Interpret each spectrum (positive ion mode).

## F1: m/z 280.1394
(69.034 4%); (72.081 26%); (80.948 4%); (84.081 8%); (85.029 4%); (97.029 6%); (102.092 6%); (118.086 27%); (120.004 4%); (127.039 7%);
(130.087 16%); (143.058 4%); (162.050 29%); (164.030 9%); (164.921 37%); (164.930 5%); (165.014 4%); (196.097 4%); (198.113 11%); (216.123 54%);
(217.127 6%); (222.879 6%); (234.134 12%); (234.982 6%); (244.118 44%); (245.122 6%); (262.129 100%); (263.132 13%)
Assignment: Likely formula C11H21NO7 ([M+H]+, ion C11H22NO7+). Class: Carboxylic acids and derivatives. Confidence 0.99. Eluted at 0.3 min.
Peaks:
72.081 C4H10N+
84.081 C5H10N+
97.029 C5H5O2+
102.092 C5H12NO+
118.086 C5H12NO2+
127.039 C6H7O3+
130.087 C6H12NO2+
198.113 C10H16NO3+ (CH6O4 lost)
216.123 C10H18NO4+ (CH2O2 + H2O lost)
234.134 C10H20NO5+ (CH2O2 lost)
244.118 C11H18NO5+ (2 H2O lost)
262.129 C11H20NO6+ (H2O lost)
Chance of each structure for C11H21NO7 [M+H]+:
0.16 N-(1-deoxy-fructopyranos-1-yl)-valine betaine, CC(C)C(NCC1(O)OCC(O)C(O)C1O)C(=O)O
0.13 N-(1-Deoxy-1-fructosyl)valine, CC(C)C(NCC1(O)OC(CO)C(O)C1O)C(=O)O
0.11 CC(C)C(NCC(=O)C(O)C(O)C(O)CO)C(=O)O
0.60 something else

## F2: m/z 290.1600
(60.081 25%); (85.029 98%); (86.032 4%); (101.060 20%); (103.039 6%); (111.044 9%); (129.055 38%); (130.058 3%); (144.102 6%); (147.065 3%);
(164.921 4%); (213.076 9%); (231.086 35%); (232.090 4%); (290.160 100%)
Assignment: [M+H]+ of CAR 6:1;O2, C13H23NO6; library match, given at the level the spectrum supports. (acylcarnitine). Eluted at 0.6 min.
Peaks:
60.081 C3H10N+
85.029 C4H5O2+
101.060 C5H9O2+
103.039 C4H7O3+
111.044 C6H7O2+
129.055 C6H9O3+
144.102 C7H14NO2+
213.076 C10H13O5+ (C3H11NO lost)
231.086 C10H15O6+ (C3H9N lost)
290.160 precursor

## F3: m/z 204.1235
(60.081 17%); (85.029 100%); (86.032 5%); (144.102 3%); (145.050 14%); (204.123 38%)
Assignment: Acetylcarnitine, C9H18NO4, [M]+, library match (level 2). SMILES CC(=O)OC(CC(=O)O)C[N+](C)(C)C In shorthand, CAR 2:0. Eluted at 0.3 min.
Peaks:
60.081 C3H10N+ protonated trimethylamine
85.029 C4H5O2+ acylcarnitine marker
144.102 C7H14NO2+ (C2H4O2 lost)
145.050 C6H9O4+ (piece *CC(CC(=O)O)OC(C)=O)
204.123 precursor

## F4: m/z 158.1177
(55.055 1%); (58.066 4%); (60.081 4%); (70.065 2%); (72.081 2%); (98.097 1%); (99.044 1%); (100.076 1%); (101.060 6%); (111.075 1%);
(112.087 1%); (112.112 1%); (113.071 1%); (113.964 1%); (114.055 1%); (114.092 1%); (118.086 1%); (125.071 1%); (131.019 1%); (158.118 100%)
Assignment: The ion is C8H16NO2+. Confidence 0.98. Eluted at 0.3 min.
Peaks:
55.055 C4H7+
58.066 C3H8N+
60.081 C3H10N+ (C5H6O2 lost)
70.065 C4H8N+ (C4H8O2 lost)
72.081 C4H10N+ (C4H6O2 lost)
98.097 C6H12N+ (C2H4O2 lost)
99.044 C5H7O2+ (C3H9N lost)
100.076 C5H10NO+ (C3H6O lost)
101.060 C5H9O2+ (C3H7N lost)
112.112 C7H14N+ (CH2O2 lost)
114.055 C5H8NO2+ (C3H8 lost)
114.092 C6H12NO+ (C2H4O lost)
118.086 C5H12NO2+ (C3H4 lost)
158.118 precursor

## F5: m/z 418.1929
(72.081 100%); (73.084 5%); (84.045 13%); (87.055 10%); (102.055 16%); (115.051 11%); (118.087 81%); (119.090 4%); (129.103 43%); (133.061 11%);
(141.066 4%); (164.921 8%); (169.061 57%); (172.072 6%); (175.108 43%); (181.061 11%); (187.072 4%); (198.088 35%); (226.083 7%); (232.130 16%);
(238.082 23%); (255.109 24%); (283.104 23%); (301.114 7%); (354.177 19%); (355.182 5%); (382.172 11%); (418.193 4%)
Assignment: Likely formula C16H27N5O8 ([M+H]+, ion C16H28N5O8+). Confidence 1.00. Eluted at 0.4 min.
Peaks:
72.081 C4H10N+
84.045 C4H6NO+
87.055 C3H7N2O+
102.055 C4H8NO2+
115.051 C4H7N2O2+
118.087 C5H12NO2+
129.103 C6H13N2O+
133.061 C4H9N2O3+
141.066 C6H9N2O2+
169.061 C7H9N2O3+
172.072 C6H10N3O3+
175.108 C7H15N2O3+
181.061 C8H9N2O3+
187.072 C7H11N2O4+
198.088 C8H12N3O3+
226.083 C9H12N3O4+
232.130 C9H18N3O4+
238.082 C10H12N3O4+
255.109 C10H15N4O4+
283.104 C11H15N4O5+
301.114 C11H17N4O6+
382.172 C16H24N5O6+ (2 H2O lost)
418.193 precursor
Chance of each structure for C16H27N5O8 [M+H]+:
0.21 CC(C)C(NC(=O)CNC(=O)CNC(=O)CNC(=O)C(N)CCC(=O)O)C(=O)O (in silico)
0.79 something else

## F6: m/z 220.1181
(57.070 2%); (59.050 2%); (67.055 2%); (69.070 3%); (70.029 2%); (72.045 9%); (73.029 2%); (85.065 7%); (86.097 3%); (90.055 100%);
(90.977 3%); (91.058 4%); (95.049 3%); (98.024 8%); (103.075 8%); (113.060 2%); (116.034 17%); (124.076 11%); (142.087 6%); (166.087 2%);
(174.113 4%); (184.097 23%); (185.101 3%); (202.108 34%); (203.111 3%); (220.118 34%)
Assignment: [M+H]+, C9H17NO5, CC(C)(CO)C(O)C(=O)NCCC(=O)O, pantothenic acid [level 2]. Belongs to Organic oxygen compounds > Organooxygen compounds. Eluted at 0.6 min.
Peaks:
57.070 C4H9+
59.050 C3H7O+
67.055 C5H7+
69.070 C5H9+
70.029 C3H4NO+
72.045 C3H6NO+
73.029 C3H5O2+
85.065 C5H9O+
86.097 C5H12N+
90.055 C3H8NO2+
95.049 C6H7O+
98.024 C4H4NO2+
103.075 C5H11O2+ (piece *C(O)C(C)(C)CO)
113.060 C6H9O2+
116.034 C4H6NO3+ (piece *C(=O)NCCC(=O)O)
124.076 C7H10NO+ (C2H8O4 lost)
142.087 C7H12NO2+ (C2H6O3 lost)
166.087 C9H12NO2+ (3 H2O lost)
174.113 C8H16NO3+ (CH2O2 lost)
184.097 C9H14NO3+ (2 H2O lost)
202.108 C9H16NO4+ (H2O lost)
220.118 precursor

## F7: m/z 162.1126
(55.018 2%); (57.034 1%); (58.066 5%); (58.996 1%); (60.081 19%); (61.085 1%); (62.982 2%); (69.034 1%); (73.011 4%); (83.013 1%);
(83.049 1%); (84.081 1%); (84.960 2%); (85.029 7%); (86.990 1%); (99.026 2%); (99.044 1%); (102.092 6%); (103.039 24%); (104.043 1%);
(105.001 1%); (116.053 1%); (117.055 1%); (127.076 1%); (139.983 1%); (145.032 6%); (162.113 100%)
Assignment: The ion is C7H16NO3+. Confidence 1.00. Eluted at 0.4 min.
Peaks:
55.018 C3H3O+
58.066 C3H8N+
60.081 C3H10N+
85.029 C4H5O2+ (C3H11NO lost)
102.092 C5H12NO+ (C2H4O2 lost)
103.039 C4H7O3+ (C3H9N lost)
117.055 C5H9O3+ (C2H7N lost)
162.113 precursor

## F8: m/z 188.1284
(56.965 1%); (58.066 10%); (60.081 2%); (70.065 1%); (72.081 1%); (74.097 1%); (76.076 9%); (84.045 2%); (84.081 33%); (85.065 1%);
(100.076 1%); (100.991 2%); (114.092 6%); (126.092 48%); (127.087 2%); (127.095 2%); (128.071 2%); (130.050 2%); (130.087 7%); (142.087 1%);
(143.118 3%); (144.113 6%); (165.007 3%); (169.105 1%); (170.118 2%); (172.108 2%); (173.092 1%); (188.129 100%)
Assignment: The ion is C9H18NO3+. Confidence 1.00. Eluted at 0.3 min.
Peaks:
58.066 C3H8N+
76.076 C3H10NO+
84.045 C4H6NO+
84.081 C5H10N+
114.092 C6H12NO+ (C3H6O2 lost)
126.092 C7H12NO+ (C2H6O2 lost)
130.050 C5H8NO3+ (C4H10 lost)
130.087 C6H12NO2+ (C3H6O lost)
170.118 C9H16NO2+ (H2O lost)
188.129 precursor

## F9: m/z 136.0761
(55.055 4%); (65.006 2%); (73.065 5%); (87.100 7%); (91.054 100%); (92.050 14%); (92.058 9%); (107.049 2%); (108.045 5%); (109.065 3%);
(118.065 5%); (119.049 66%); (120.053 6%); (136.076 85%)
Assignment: The ion is C8H10NO+. Possibly formed in the source. Confidence 1.00. Eluted at 0.4 min.
Peaks:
55.055 C4H7+ (C4H3NO lost)
91.054 C7H7+ (CH3NO lost)
92.050 C6H6N+ (C2H4O lost)
108.045 C6H6NO+ (C2H4 lost)
118.065 C8H8N+ (H2O lost)
119.049 C8H7O+ (NH3 lost)
136.076 precursor

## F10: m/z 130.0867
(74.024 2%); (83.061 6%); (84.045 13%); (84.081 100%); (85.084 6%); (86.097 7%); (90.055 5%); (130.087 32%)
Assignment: Likely formula C6H11NO2 ([M+H]+, ion C6H12NO2+). Class: Carboxylic acids and derivatives. Confidence 0.94. Eluted at 0.3 min.
Peaks:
84.045 C4H6NO+ (C2H6O lost)
84.081 C5H10N+ (CH2O2 lost)
86.097 C5H12N+ (CO2 lost)
90.055 C3H8NO2+ (C3H4 lost)
130.087 precursor
Chance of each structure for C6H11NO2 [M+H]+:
0.19 Pipecolic acid, O=C(O)C1CCCCN1
0.05 N-Methyl-L-proline, CN1CCCC1C(=O)O
0.03 cycloleucine, NC1(C(=O)O)CCCC1
0.73 something else

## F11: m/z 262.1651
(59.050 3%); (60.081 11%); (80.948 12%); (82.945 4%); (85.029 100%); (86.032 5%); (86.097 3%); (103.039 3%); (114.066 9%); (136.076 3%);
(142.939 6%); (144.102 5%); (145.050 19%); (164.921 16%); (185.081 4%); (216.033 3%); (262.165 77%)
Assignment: acylcarnitine; CAR 5:0;O; C12H23NO5; [M+H]+. The places of the oxygens and of any double bond are not determined. Eluted at 0.4 min.
Peaks:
60.081 C3H10N+
85.029 C4H5O2+
144.102 C7H14NO2+
145.050 C6H9O4+
185.081 C9H13O4+ (C3H11NO lost)
262.165 precursor

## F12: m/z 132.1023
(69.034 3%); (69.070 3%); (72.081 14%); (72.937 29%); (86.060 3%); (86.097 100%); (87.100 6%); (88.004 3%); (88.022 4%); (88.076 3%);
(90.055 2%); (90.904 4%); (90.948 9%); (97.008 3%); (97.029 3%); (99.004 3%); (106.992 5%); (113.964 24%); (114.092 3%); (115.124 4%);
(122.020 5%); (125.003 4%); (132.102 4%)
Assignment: Likely formula C6H13NO2 ([M+H]+, ion C6H14NO2+). Class: Carboxylic acids and derivatives. Confidence 0.98. Eluted at 0.2 min.
Peaks:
72.081 C4H10N+ (C2H4O2 lost)
86.097 C5H12N+ (CH2O2 lost)
132.102 precursor
Chance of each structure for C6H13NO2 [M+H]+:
0.22 Leucine, CC(C)CC(N)C(=O)O
0.12 Isoleucine, CCC(C)C(N)C(=O)O
0.05 Norleucine, CCCCC(N)C(=O)O
0.61 something else

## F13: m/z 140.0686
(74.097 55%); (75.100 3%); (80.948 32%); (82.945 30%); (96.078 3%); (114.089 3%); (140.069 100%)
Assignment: Unassigned. Eluted at 0.2 min.

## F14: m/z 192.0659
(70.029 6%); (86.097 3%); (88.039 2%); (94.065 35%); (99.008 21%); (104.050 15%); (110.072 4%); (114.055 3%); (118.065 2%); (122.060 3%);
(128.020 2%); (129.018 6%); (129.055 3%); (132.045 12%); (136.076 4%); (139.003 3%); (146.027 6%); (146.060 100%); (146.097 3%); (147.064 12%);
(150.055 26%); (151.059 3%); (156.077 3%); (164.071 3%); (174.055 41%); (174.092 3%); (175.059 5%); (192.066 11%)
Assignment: The ion is C10H10NO3+. Confidence 1.00. Eluted at 0.5 min.
Peaks:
70.029 C3H4NO+
94.065 C6H8N+ (C4H2O3 lost)
99.008 C4H3O3+ (C6H7N lost)
104.050 C7H6N+ (C3H4O3 lost)
132.045 C8H6NO+ (C2H4O2 lost)
146.060 C9H8NO+ (CH2O2 lost)
150.055 C8H8NO2+ (C2H2O lost)
174.055 C10H8NO2+ (H2O lost)
192.066 precursor

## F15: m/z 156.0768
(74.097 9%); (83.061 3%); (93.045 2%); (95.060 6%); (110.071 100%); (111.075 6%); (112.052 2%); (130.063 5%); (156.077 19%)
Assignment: histidine, NC(Cc1c[nH]cn1)C(=O)O; C6H9N3O2, [M+H]+. No standard was run. Class: Carboxylic acids and derivatives. Confidence 0.91. Eluted at 0.2 min.
Peaks:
95.060 C5H7N2+ (CH3NO2 lost)
110.071 C5H8N3+ histidine immonium
156.077 precursor
Chance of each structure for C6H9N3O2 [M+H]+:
0.91 histidine, NC(Cc1c[nH]cn1)C(=O)O
0.09 something else

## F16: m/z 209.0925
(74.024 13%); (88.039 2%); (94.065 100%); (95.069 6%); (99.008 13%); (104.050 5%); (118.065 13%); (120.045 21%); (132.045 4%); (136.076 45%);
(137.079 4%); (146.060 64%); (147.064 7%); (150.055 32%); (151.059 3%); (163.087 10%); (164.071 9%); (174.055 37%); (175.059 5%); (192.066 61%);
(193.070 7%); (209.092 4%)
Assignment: Putatively Kynurenine (C10H12N2O3, [M+H]+): Nc1ccccc1C(=O)CC(N)C(=O)O. Class: Organic oxygen compounds / Organooxygen compounds. Eluted at 0.5 min.
Peaks:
74.024 C2H4NO2+
88.039 C3H6NO2+
94.065 C6H8N+ (piece *c1ccccc1N)
99.008 C4H3O3+
104.050 C7H6N+
118.065 C8H8N+ (C2H5NO3 lost)
120.045 C7H6NO+ (piece *C(=O)c1ccccc1N)
132.045 C8H6NO+ (C2H7NO2 lost)
136.076 C8H10NO+ (piece *CC(=O)c1ccccc1N)
146.060 C9H8NO+ (CH5NO2 lost)
150.055 C8H8NO2+ (C2H5NO lost)
163.087 C9H11N2O+ (CH2O2 lost)
164.071 C9H10NO2+ (CH3NO lost)
174.055 C10H8NO2+ (H2O + NH3 lost)
192.066 C10H10NO3+ (NH3 lost)
209.092 precursor

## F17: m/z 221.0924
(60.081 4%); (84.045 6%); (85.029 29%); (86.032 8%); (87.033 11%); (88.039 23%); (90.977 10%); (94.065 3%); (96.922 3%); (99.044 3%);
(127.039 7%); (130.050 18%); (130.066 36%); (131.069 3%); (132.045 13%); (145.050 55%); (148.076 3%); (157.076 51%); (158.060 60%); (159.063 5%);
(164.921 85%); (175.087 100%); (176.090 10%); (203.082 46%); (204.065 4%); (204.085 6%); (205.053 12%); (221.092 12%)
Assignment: Likely formula C11H12N2O3 ([M+H]+, ion C11H13N2O3+). Confidence 0.97. Eluted at 0.4 min.
Peaks:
84.045 C4H6NO+
85.029 C4H5O2+
88.039 C3H6NO2+
127.039 C6H7O3+ (C5H6N2 lost)
130.050 C5H8NO3+ (C6H5N lost)
130.066 C9H8N+ (C2H5NO3 lost)
132.045 C8H6NO+ (C3H7NO2 lost)
157.076 C10H9N2+ (CH2O2 + H2O lost)
158.060 C10H8NO+ (CH5NO2 lost)
175.087 C10H11N2O+ (CH2O2 lost)
203.082 C11H11N2O2+ (H2O lost)
204.065 C11H10NO3+ (NH3 lost)
221.092 precursor
Chance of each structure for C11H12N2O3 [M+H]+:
0.33 Oxindolylalanine, NC(CC1C(=O)Nc2ccccc21)C(=O)O
0.12 O=C(O)C1CC2(O)c3ccccc3NC2N1
0.05 O=CC1CC2(O)c3ccccc3NC2(O)N1
0.50 something else

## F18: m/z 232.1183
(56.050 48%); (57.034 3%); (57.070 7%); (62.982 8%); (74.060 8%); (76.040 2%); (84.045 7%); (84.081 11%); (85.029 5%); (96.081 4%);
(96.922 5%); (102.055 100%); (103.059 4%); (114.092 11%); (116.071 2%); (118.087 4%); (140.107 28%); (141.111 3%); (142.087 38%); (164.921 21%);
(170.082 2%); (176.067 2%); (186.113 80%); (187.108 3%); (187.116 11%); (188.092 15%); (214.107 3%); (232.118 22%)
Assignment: Likely formula C10H17NO5 ([M+H]+, ion C10H18NO5+). Class: Carboxylic acids and derivatives. Confidence 0.95. Eluted at 0.5 min.
Peaks:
56.050 C3H6N+
57.070 C4H9+
74.060 C3H8NO+
84.045 C4H6NO+
84.081 C5H10N+
85.029 C4H5O2+
96.081 C6H10N+
102.055 C4H8NO2+
114.092 C6H12NO+
118.087 C5H12NO2+
140.107 C8H14NO+ (C2H4O4 lost)
142.087 C7H12NO2+ (C3H6O3 lost)
186.113 C9H16NO3+ (CH2O2 lost)
188.092 C8H14NO4+ (C2H4O lost)
232.118 precursor

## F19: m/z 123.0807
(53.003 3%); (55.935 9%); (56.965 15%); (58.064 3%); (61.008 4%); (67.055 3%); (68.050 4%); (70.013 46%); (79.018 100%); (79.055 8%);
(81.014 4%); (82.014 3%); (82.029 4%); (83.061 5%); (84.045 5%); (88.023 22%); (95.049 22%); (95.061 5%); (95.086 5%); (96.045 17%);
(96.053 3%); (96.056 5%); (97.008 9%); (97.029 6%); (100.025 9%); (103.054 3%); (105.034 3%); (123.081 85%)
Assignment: Likely formula C8H10O ([M+H]+, ion C8H11O+). Confidence 0.93. Eluted at 0.1 min.
Peaks:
79.018 C5H3O+ (C3H8 lost)
79.055 C6H7+ (C2H4O lost)
95.049 C6H7O+ (C2H4 lost)
95.086 C7H11+ (CO lost)
123.081 precursor

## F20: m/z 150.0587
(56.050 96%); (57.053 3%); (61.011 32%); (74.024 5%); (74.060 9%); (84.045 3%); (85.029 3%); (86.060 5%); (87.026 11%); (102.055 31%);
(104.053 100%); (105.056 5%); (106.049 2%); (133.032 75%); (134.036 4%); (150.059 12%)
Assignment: Neutral formula C5H11NO2S ([M+H]+); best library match Methionine, SMILES CSCCC(N)C(=O)O. Eluted at 0.3 min.
Peaks:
56.050 C3H6N+ (C2H6O2S lost)
61.011 C2H5S+ (C3H7NO2 lost)
74.024 C2H4NO2+ (C3H8S lost)
74.060 C3H8NO+ (C2H4OS lost)
84.045 C4H6NO+ (CH6OS lost)
85.029 C4H5O2+ (CH7NS lost)
87.026 C4H7S+ (CH5NO2 lost)
102.055 C4H8NO2+ (CH4S lost)
104.053 C4H10NS+ (CH2O2 lost)
133.032 C5H9O2S+ (NH3 lost)
150.059 precursor

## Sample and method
Organism: Homo sapiens
Acquired on: Q Exactive
Study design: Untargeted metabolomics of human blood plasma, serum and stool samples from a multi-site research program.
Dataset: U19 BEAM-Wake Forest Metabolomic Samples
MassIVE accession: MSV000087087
